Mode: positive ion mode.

spec = Spectrum(title="S1", precursor=772.5857, charge_state="1+", mz=np.array([184.0736,86.0971,125.0002]), rel_int=np.array([100.00,6.29,2.40]), annotation=["C5H15NO4P+","C5H12N+",""])
Interpretation: Ion formula C43H83NO8P+; adduct and structure open. Class: Glycerophospholipids. Confidence 1.00. Eluted at 18.3 min.

spec = Spectrum(title="S2", precursor=605.5512, charge_state="1+", mz=np.array([605.5525,95.0861,57.0707,81.0705,71.0863,83.0862,97.1017,109.1017,69.0707,85.1017,67.0549,123.1170,55.0549,135.1172,121.1012,111.1173,265.2528,93.0705,137.1322,149.1324,60.9349,267.2686,151.1479,107.0861,79.0548,247.2428,123.0420,89.0604]), rel_int=np.array([100.00,69.68,58.59,58.25,55.71,52.73,45.83,42.09,41.92,36.11,34.25,25.20,24.27,23.58,23.14,22.81,19.20,11.80,10.26,9.45,8.65,7.96,7.49,7.45,6.93,5.90,5.05,4.31]), annotation=["C39H73O4+ (precursor)","C7H11+","C4H9+","C6H9+","C5H11+","C6H11+","C7H13+","C8H13+","C5H9+","C6H13+","C5H7+","C9H15+","C4H7+","C10H15+","C9H13+","C8H15+","C18H33O+","C7H9+","C10H17+","C11H17+","","C18H35O+","C11H19+","C8H11+","C6H7+","C18H31+","",""])
Interpretation: Likely formula C39H74O5 ([M+H-H2O]+, ion C39H73O4+). Class: Glycerolipids. Confidence 0.96. Eluted at 17.7 min.

spec = Spectrum(title="S3", precursor=832.5851, charge_state="1+", mz=np.array([184.0735,86.0971,125.0002,355.0707]), rel_int=np.array([100.00,7.56,2.91,2.29]), annotation=["C5H15NO4P+","C5H12N+","",""])
Interpretation: PC 40:7, C48H82NO8P, [M+H]+; phosphatidylcholine by its class-specific fragments. Eluted at 18.3 min.

spec = Spectrum(title="S4", precursor=788.6157, charge_state="1+", mz=np.array([184.0736,86.0970,185.0770,125.0002]), rel_int=np.array([100.00,5.31,3.22,2.70]), annotation=["C5H15NO4P+","C5H12N+","",""])
Interpretation: phosphatidylcholine; PC 36:1; C44H86NO8P; [M+H]+. Eluted at 18.1 min.

spec = Spectrum(title="S5", precursor=820.5853, charge_state="1+", mz=np.array([184.0735,86.0970,125.0000]), rel_int=np.array([100.00,7.30,2.33]), annotation=["C5H15NO4P+","C5H12N+",""])
Interpretation: Likely formula C47H82NO8P ([M+H]+, ion C47H83NO8P+). Class: Glycerophospholipids. Confidence 0.97. Eluted at 18.1 min.

spec = Spectrum(title="S6", precursor=786.6009, charge_state="1+", mz=np.array([184.0736,86.0970,125.0004,185.0771]), rel_int=np.array([100.00,6.65,2.51,2.26]), annotation=["C5H15NO4P+","C5H12N+","",""])
Interpretation: [M+H]+ of PC 36:2, C44H84NO8P (rule-based lipid annotation). Sum composition; the individual chains are not resolved. Eluted at 17.9 min.

spec = Spectrum(title="S7", precursor=758.5695, charge_state="1+", mz=np.array([184.0735,86.0970]), rel_int=np.array([100.00,4.69]), annotation=["C5H15NO4P+","C5H12N+"])
Interpretation: [M+H]+ of PC 34:2, C42H80NO8P. Confidence 0.99. Eluted at 18.3 min.

spec = Spectrum(title="S8", precursor=806.5706, charge_state="1+", mz=np.array([184.0736,86.0970,125.0001]), rel_int=np.array([100.00,8.03,2.67]), annotation=["C5H15NO4P+","C5H12N+",""])
Interpretation: Fragments are those of a phosphatidylcholine. Mass fits PC 38:6, C46H80NO8P, as [M+H]+. Eluted at 17.7 min.

spec = Spectrum(title="S9", precursor=834.6008, charge_state="1+", mz=np.array([184.0736,86.0971,124.9999,185.0774]), rel_int=np.array([100.00,6.79,2.54,2.45]), annotation=["C5H15NO4P+","C5H12N+","",""])
Interpretation: Lipid: PC 40:6 (C48H84NO8P, [M+H]+). Eluted at 18.2 min.

spec = Spectrum(title="S10", precursor=1016.9604, charge_state="1+", mz=np.array([95.0861,605.5512,717.6757,743.6896,81.0706,83.0861,215.1120,97.1018,715.6573,109.1018,71.0862,661.6105,689.6430,633.5810,123.1173,85.1019,111.1172,215.0856,577.5227,121.1013,125.1326,135.1170,137.1326,377.3763,265.2518,149.1325,659.5975,349.3462]), rel_int=np.array([100.00,95.31,91.16,70.46,66.02,64.26,62.11,59.96,59.33,48.54,44.68,43.29,42.70,41.48,39.31,33.50,29.93,28.05,27.91,21.13,17.49,15.93,13.29,12.16,11.81,11.18,9.99,8.15]), annotation=["C7H11+","C39H73O4+","C47H89O4+","","C6H9+","C6H11+","","C7H13+","","C8H13+","C5H11+","","","","C9H15+","C6H13+","C8H15+","","C37H69O4+","C9H13+","C9H17+","C10H15+","C10H17+","","","C11H17+","C43H79O4+",""])
Interpretation: [M+NH4]+ of TG 62:2, C65H122O6 (rule-based lipid annotation). Eluted at 17.5 min.

spec = Spectrum(title="S11", precursor=242.2843, charge_state="1+", mz=np.array([242.2843,142.1592,186.2216,184.2064,86.0971]), rel_int=np.array([100.00,3.43,2.25,0.98,0.67]), annotation=["C16H36N+ (precursor)","C9H20N+","C12H28N+","C12H26N+","C5H12N+"])
Interpretation: Tetrabutylammonium, CCCC[N+](CCCC)(CCCC)CCCC or a close isomer (C16H36N, [M]+). Class: Organonitrogen compounds. Confidence 0.95. Eluted at 18.9 min.
Structure candidates for C16H36N [M]+, most likely first: Tetrabutylammonium, CCCC[N+](CCCC)(CCCC)CCCC 49%; none of these 51%

spec = Spectrum(title="S12", precursor=756.5544, charge_state="1+", mz=np.array([184.0736,86.0971,125.0003,60.9281,301.6863]), rel_int=np.array([100.00,6.90,2.73,2.71,2.31]), annotation=["C5H15NO4P+","C5H12N+","","",""])
Interpretation: Level 3: PC 34:3 | C42H78NO8P | [M+H]+. Eluted at 18.9 min.

spec = Spectrum(title="S13", precursor=720.5541, charge_state="1+", mz=np.array([184.0736,86.0971,125.0002]), rel_int=np.array([100.00,5.78,2.13]), annotation=["C5H15NO4P+","C5H12N+",""])
Interpretation: PC 31:0, C39H78NO8P, [M+H]+; phosphatidylcholine by its class-specific fragments. Eluted at 18.1 min.

spec = Spectrum(title="S14", precursor=242.2843, charge_state="1+", mz=np.array([242.2843,142.1593,186.2218,184.2061,86.0970]), rel_int=np.array([100.00,2.87,2.30,0.91,0.67]), annotation=["C16H36N+ (precursor)","C9H20N+","C12H28N+","C12H26N+","C5H12N+"])
Interpretation: Tetrabutylammonium, CCCC[N+](CCCC)(CCCC)CCCC or a close isomer (C16H36N, [M]+). Class: Organonitrogen compounds. Confidence 0.95. Eluted at 19.5 min.
Structure candidates for C16H36N [M]+, most likely first: Tetrabutylammonium, CCCC[N+](CCCC)(CCCC)CCCC 49%; none of these 51%

spec = Spectrum(title="S15", precursor=250.0534, charge_state="1+", mz=np.array([250.0535,155.0163,95.0371,109.0652,119.0608,96.0449,232.0761,139.0214,91.0547,227.0190,229.0005,204.1390,227.0415,105.0341,60.9280]), rel_int=np.array([100.00,12.49,8.29,5.61,5.35,4.32,3.29,2.52,2.13,1.64,1.17,0.73,0.73,0.67,0.50]), annotation=["C12H12NO3S+ (precursor)","C7H7O2S+","C5H5NO+•","C7H9O+","","C5H6NO+","","C7H7OS+","C7H7+","","","","","C7H5O+",""])
Interpretation: Formula only (level 4): C12H11NO3S, [M+H]+. Eluted at 19.3 min.

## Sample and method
Organism or sample type: Danio rerio
Instrument: Thermo Q Exactive HF-X Orbitrap
Genotype: wild type
Time: 4 weeks
Material: muscle
Method: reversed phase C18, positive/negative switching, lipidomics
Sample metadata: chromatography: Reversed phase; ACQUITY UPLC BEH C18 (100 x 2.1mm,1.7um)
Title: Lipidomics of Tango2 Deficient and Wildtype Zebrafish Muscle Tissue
